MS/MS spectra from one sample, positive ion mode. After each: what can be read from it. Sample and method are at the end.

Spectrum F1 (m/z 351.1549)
tall:
351.1557 [C17H23N2O6+ (precursor)]
medium:
289.1548 [C16H21N2O3+ loss of CH2O3], 319.1277, 333.1107, 333.1449 [C17H21N2O5+ loss of H2O], 333.1799
short:
277.1184 [C14H17N2O4+ loss of C3H6O2], 301.1193 [C16H17N2O4+ loss of CH6O2], 305.1154, 315.1348 [C17H19N2O4+ loss of 2 H2O]
Identity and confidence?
Ion formula C17H23N2O6+; adduct and structure open. Observed at 433 s.

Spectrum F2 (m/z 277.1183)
tall:
277.1179 [C14H17N2O4+ (precursor)]
medium:
231.1130 [C13H15N2O2+ loss of CH2O2], 233.1281 [C13H17N2O2+ loss of CO2], 235.1695, 259.1077 [C14H15N2O3+ loss of H2O]
short:
215.1178 [C13H15N2O+ loss of CH2O3], 217.0971 [C12H13N2O2+ loss of C2H4O2], 245.0918 [C13H13N2O3+ loss of CH4O], 259.0722, 259.1427
Annotation?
Ion formula C14H17N2O4+; adduct and structure open. Observed at 434 s.

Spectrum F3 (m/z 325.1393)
tall:
307.1295 [C15H19N2O5+ loss of H2O], 325.1393 [C15H21N2O6+ (precursor)]
medium:
275.1031 [C14H15N2O4+ loss of CH6O2], 279.1343 [C14H19N2O4+ loss of CH2O2], 289.1195, 293.1133 [C14H17N2O5+ loss of CH4O], 307.0925, 308.1114
short:
261.1244 [C14H17N2O3+ loss of CH2O2 + H2O], 281.1490 [C14H21N2O4+ loss of CO2]
What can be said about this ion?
Likely formula C15H20N2O6 ([M+H]+, ion C15H21N2O6+). Observed at 435 s.

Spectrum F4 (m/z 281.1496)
tall:
281.1491 [C14H21N2O4+ (precursor)]
medium:
173.1286 [C8H17N2O2+], 245.1288 [C14H17N2O2+ loss of 2 H2O], 263.1019, 263.1389 [C14H19N2O3+ loss of H2O], 264.1228 [C14H18NO4+ loss of NH3]
short:
86.0965 [C5H12N+], 161.1286 [C7H17N2O2+], 219.1493 [C13H19N2O+ loss of CH2O3], 237.1232 [C12H17N2O3+ loss of C2H4O]
Which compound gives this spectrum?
Likely formula C14H20N2O4 ([M+H]+, ion C14H21N2O4+). Observed at 434 s.

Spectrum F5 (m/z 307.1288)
tall:
307.1279 [C15H19N2O5+ (precursor)]
medium:
60.0447 [C2H6NO+], 88.0758 [C4H10NO+], 106.0500 [C3H8NO3+], 127.0391 [C6H7O3+], 197.0446 [C9H9O5+], 245.1285 [C14H17N2O2+ loss of CH2O3], 275.1604, 289.1185 [C15H17N2O4+ loss of H2O], 289.1544
What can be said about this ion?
Ion formula C15H19N2O5+; adduct and structure open. Observed at 432 s.

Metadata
Source given for the study: environmental samples
Extract: PPL solid-phase extraction
Method: laboratory 24
Material: algae extract 45% in marine DOM
Study: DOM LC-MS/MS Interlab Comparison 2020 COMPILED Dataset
